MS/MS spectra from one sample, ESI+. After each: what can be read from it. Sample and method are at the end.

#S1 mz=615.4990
67.055	52 = C5H7+
69.071	21 = C5H9+
79.055	28 = C6H7+
81.071	53 = C6H9+
93.071	36 = C7H9+
95.086	42 = C7H11+
107.086	24 = C8H11+
109.102	23 = C8H13+
119.086	22 = C9H11+
615.499	100 = C39H67O5+ precursor
Likely formula C39H66O5 ([M+H]+, ion C39H67O5+). Class: Glycerolipids. Confidence 0.96. Energy setting: 27.5.

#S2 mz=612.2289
117.058	6
132.081	24 = C9H10N+
145.052	3
160.076	41 = C10H10NO+
178.086	52 = C10H12NO2+
206.081	100 = C11H12NO3+
224.092	65 = C11H14NO4+
262.108	3
594.218	5 = C28H36NO13+ (loss of H2O)
612.229	11 = C28H38NO14+ precursor
Ion formula C28H38NO14+; adduct and structure open. Confidence 0.94. Energy setting: 27.5.

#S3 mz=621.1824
71.050	42 = C4H7O+
83.050	20 = C5H7O+
85.029	13 = C4H5O2+
111.045	45 = C6H7O2+
113.060	18 = C6H9O2+
117.055	9 = C5H9O3+
129.055	58 = C6H9O3+
171.066	16 = C8H11O4+
189.076	28 = C8H13O5+
287.055	100 = C15H11O6+
Likely formula C29H32O15 ([M+H]+, ion C29H33O15+). Class: Flavonoids. Confidence 0.96. Energy setting: 27.5.

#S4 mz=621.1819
69.034	36 = C4H5O+
71.050	4
83.050	10 = C5H7O+
85.029	4 = C4H5O2+
111.045	10 = C6H7O2+
129.055	20 = C6H9O3+
153.018	2
189.076	6 = C8H13O5+
287.055	100 = C15H11O6+
433.114	6 = C21H21O10+ (loss of C8H12O5)
Likely formula C29H32O15 ([M+H]+, ion C29H33O15+). Class: Flavonoids. Confidence 1.00. Energy setting: 27.5.

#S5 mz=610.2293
53.040	6 = C4H5+
78.035	5 = C5H4N+
80.050	5 = C5H6N+
95.050	7 = C6H7O+
105.034	100 = C7H5O+
106.029	10 = C6H4NO+
124.040	88 = C6H6NO2+
245.118	7 = C15H17O3+
550.207	8 = C30H32NO9+ (loss of C2H4O2)
610.228	11 = C32H36NO11+ precursor
Ion formula C32H36NO11+; adduct and structure open. Confidence 0.99. Energy setting: 27.5.

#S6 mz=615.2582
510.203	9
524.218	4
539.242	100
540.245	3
Not annotated. Energy setting: 27.5.

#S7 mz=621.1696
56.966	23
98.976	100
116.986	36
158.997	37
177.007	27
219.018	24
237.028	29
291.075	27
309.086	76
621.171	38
Not annotated. Energy setting: 27.5.

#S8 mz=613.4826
67.055	62 = C5H7+
79.055	37 = C6H7+
81.071	63 = C6H9+
91.055	30 = C7H7+
93.070	48 = C7H9+
95.086	48 = C7H11+
105.070	29 = C8H9+
119.086	33 = C9H11+
131.086	27 = C10H11+
613.483	100 = C39H65O5+ precursor
Likely formula C39H64O5 ([M+H]+, ion C39H65O5+). Class: Glycerolipids. Confidence 0.98. Energy setting: 27.5.

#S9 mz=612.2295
117.058	8
132.081	30 = C9H10N+
160.076	58 = C10H10NO+
178.087	62 = C10H12NO2+
206.081	100 = C11H12NO3+
224.092	8 = C11H14NO4+
262.108	14 = C14H16NO4+
280.118	6 = C14H18NO5+
594.219	54 = C28H36NO13+ (loss of H2O)
612.229	22 = C28H38NO14+ precursor
Ion formula C28H38NO14+; adduct and structure open. Confidence 0.94. Energy setting: 27.5.

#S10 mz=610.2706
105.070	45 = C8H9+
145.101	51 = C11H13+
163.112	66 = C11H15O+
173.096	43 = C12H13O+
194.081	73 = C10H12NO3+
204.066	81 = C11H10NO3+
215.107	47 = C14H15O2+
222.076	64 = C11H12NO4+
233.118	88 = C14H17O3+
251.128	100 = C14H19O4+
Ion formula C26H44NO15+; adduct and structure open. Confidence 0.99. Energy setting: 27.5.

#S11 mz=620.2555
95.050	44 = C6H7O+
123.044	65 = C7H7O2+
131.049	21 = C9H7O+
137.060	16 = C8H9O2+
140.047	19 = C7H8O3+•
155.070	39 = C8H11O3+
163.076	15 = C10H11O2+
167.071	52 = C9H11O3+
183.065	100 = C9H11O4+
225.076	61 = C11H13O5+
Likely formula C27H38O15 ([M+NH4]+, ion C27H42NO15+). Confidence 0.97. Energy setting: 27.5.
Possible structures for C27H38O15 [M+NH4]+ (probability): COc1cc(C(O)C(CO)Oc2c(OC)cc(C(O)C(O)CO)cc2OC)ccc1OC1OC(CO)C(O)C(O)C1O (in silico), p=9%; COc1cc(C(OC2OC(CO)C(O)C(O)C2O)C(CO)Oc2c(OC)cc(C(O)C(O)CO)cc2OC)ccc1O (in silico), p=5%; none of these, p=86%

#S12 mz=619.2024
85.029	9 = C4H5O2+
107.050	14 = C7H7O+
167.071	100 = C9H11O3+
175.076	28 = C11H11O2+
187.076	18 = C12H11O2+
191.071	14 = C11H11O3+
199.076	9 = C13H11O2+
321.113	10 = C20H17O4+
341.139	33 = C20H21O5+
353.138	27 = C21H21O5+
Ion formula C30H35O14+; adduct and structure open. Class: 2-arylbenzofuran flavonoids. Confidence 0.98. Energy setting: 27.5.

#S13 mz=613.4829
67.055	47 = C5H7+
79.055	28 = C6H7+
81.071	55 = C6H9+
91.055	22 = C7H7+
93.071	34 = C7H9+
95.086	43 = C7H11+
105.070	24 = C8H9+
107.086	22 = C8H11+
119.086	22 = C9H11+
613.483	100 = C39H65O5+ precursor
Likely formula C39H64O5 ([M+H]+, ion C39H65O5+). Class: Glycerolipids. Confidence 0.98. Energy setting: 27.5.

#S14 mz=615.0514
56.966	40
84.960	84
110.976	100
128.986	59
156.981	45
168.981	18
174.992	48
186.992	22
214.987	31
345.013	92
No confident match or formula. Energy setting: 27.5.

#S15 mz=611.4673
67.055	56 = C5H7+
79.055	41 = C6H7+
81.071	53 = C6H9+
91.055	40 = C7H7+
93.070	44 = C7H9+
95.086	41 = C7H11+
105.070	39 = C8H9+
119.086	33 = C9H11+
133.101	28 = C10H13+
611.467	100 = C39H63O5+ precursor
Ion formula C39H63O5+; adduct and structure open. Confidence 0.99. Energy setting: 27.5.

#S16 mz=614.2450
117.058	5
132.081	25 = C9H10N+
160.076	44 = C10H10NO+
178.086	55 = C10H12NO2+
206.081	100 = C11H12NO3+
224.092	18 = C11H14NO4+
262.108	7 = C14H16NO4+
280.118	5 = C14H18NO5+
596.234	38 = C28H38NO13+ (loss of H2O)
614.245	14 = C28H40NO14+ precursor
Best ion formula, uncertain: C28H40NO14+. Confidence 0.83. Energy setting: 27.5.

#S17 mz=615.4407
93.071	65 = C7H9+
95.086	53 = C7H11+
105.070	60 = C8H9+
119.086	82 = C9H11+
133.101	58 = C10H13+
145.101	43 = C11H13+
151.075	50 = C9H11O2+
165.091	40 = C10H13O2+
221.154	93 = C14H21O2+
615.440	100 = C41H59O4+ precursor
Best ion formula, uncertain: C41H59O4+. Confidence 0.64. Energy setting: 27.5.

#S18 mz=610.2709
105.070	33 = C8H9+
145.101	54 = C11H13+
163.112	52 = C11H15O+
173.096	38 = C12H13O+
187.112	44 = C13H15O+
215.107	47 = C14H15O2+
233.117	91 = C14H17O3+
251.128	100 = C14H19O4+
269.138	31 = C14H21O5+
303.050	65 = C15H11O7+
Ion formula C26H44NO15+; adduct and structure open. Confidence 0.99. Energy setting: 27.5.

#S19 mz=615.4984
67.055	50 = C5H7+
69.071	22 = C5H9+
79.055	32 = C6H7+
81.071	57 = C6H9+
93.070	36 = C7H9+
95.086	44 = C7H11+
105.070	22 = C8H9+
109.102	22 = C8H13+
119.086	21 = C9H11+
615.498	100 = C39H67O5+ precursor
Likely formula C39H66O5 ([M+H]+, ion C39H67O5+). Class: Glycerolipids. Confidence 0.96. Energy setting: 27.5.

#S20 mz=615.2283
69.034	42 = C4H5O+
81.034	42 = C5H5O+
83.050	60 = C5H7O+
85.029	45 = C4H5O2+
109.029	45 = C6H5O2+
127.039	100 = C6H7O3+
161.096	33 = C11H13O+
201.128	28 = C14H17O+
229.123	27 = C15H17O2+
247.133	35 = C15H19O3+
Best ion formula, uncertain: C28H39O15+. Confidence 0.83. Energy setting: 27.5.

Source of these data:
Source given for the study: Euonymus alatus
Acquired on: Q Exactive
Project: Reference metabolome of Euonymus alatus, several tissues, redundant spectra removed
